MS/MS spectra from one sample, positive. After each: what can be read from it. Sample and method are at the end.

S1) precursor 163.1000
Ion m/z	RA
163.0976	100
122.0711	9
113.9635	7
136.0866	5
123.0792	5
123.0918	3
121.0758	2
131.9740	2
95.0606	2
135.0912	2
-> Composition C8H11N4+; not identified further. Eluted at 9.1 min.
Peaks:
m/z 95.0606 C5H7N2+ loss of C3H4N2
m/z 121.0758 C7H9N2+ loss of CH2N2
m/z 122.0711 C6H8N3+ loss of C2H3N
m/z 123.0792 C6H9N3+•
m/z 123.0918 C7H11N2+ loss of CN2
m/z 136.0866 C7H10N3+ loss of HCN
m/z 163.0976 precursor

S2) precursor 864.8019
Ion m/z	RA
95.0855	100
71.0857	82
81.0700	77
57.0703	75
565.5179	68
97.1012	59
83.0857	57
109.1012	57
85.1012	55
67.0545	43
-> triacylglycerol; TG 51:1; C54H102O6; [M+NH4]+. Eluted at 10.1 min.
Peaks:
m/z 57.0703 C4H9+
m/z 67.0545 C5H7+
m/z 71.0857 C5H11+
m/z 81.0700 C6H9+
m/z 83.0857 C6H11+
m/z 85.1012 C6H13+
m/z 95.0855 C7H11+
m/z 97.1012 C7H13+
m/z 109.1012 C8H13+
m/z 565.5179 C36H69O4+

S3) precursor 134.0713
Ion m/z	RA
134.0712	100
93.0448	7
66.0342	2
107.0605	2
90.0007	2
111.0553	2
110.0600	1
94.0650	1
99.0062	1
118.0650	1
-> Composition C7H8N3+; not identified further. Eluted at 11.8 min.
Peaks:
m/z 66.0342 C4H4N+ loss of C3H4N2
m/z 93.0448 C5H5N2+ loss of C2H3N
m/z 94.0650 C6H8N+ loss of CN2
m/z 107.0605 C6H7N2+ loss of HCN
m/z 134.0712 precursor

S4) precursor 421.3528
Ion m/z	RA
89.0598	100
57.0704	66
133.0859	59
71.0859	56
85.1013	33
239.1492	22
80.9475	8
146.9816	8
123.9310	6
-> C23H49O6+; most likely C23H48O6 as [M+H]+. No structure assigned. Eluted at 7.8 min.
Chance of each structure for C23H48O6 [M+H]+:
0.48 2-[2-[2-[2-(2-tridecoxyethoxy)ethoxy]ethoxy]ethoxy]ethanol, CCCCCCCCCCCCCOCCOCCOCCOCCOCCO
0.52 not listed
Peaks:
m/z 57.0704 C4H9+
m/z 71.0859 C5H11+
m/z 85.1013 C6H13+
m/z 239.1492 C10H23O6+ loss of C13H26

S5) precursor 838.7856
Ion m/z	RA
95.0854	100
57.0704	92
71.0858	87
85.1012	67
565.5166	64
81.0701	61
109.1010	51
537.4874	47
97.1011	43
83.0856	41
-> Lipid: TG 49:0 (C52H100O6, [M+NH4]+). Eluted at 10.1 min.
Peaks:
m/z 57.0704 C4H9+
m/z 71.0858 C5H11+
m/z 81.0701 C6H9+
m/z 83.0856 C6H11+
m/z 85.1012 C6H13+
m/z 95.0854 C7H11+
m/z 97.1011 C7H13+
m/z 109.1010 C8H13+
m/z 537.4874 C34H65O4+
m/z 565.5166 C36H69O4+

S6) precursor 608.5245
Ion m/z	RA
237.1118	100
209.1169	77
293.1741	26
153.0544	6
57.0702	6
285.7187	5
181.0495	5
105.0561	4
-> Ion formula probably C37H70NO5+. Eluted at 10.6 min.
Peaks:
m/z 57.0702 C4H9+
m/z 153.0544 C8H9O3+
m/z 181.0495 C9H9O4+
m/z 209.1169 C12H17O3+
m/z 237.1118 C13H17O4+
m/z 293.1741 C17H25O4+

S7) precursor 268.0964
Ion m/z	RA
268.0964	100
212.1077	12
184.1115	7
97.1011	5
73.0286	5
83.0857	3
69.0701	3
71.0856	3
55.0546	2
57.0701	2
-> Composition C16H14NO3+; not identified further. Likely class: Coumarins and derivatives. Eluted at 8.8 min.
Peaks:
m/z 55.0546 C4H7+
m/z 73.0286 C3H5O2+ loss of C13H9NO
m/z 184.1115 C13H14N+ loss of C3O3
m/z 212.1077 C14H14NO+ loss of C2O2
m/z 268.0964 precursor

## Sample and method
MS platform: Q Exactive
Preparation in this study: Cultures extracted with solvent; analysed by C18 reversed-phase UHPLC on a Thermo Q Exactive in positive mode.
Sample metadata: run type: standard; method: C18 RP-UHPLC positive, Q Exactive
Title: cheese cultures - Jan 2018
Tags: cheese, bacteria, fungi, untargeted
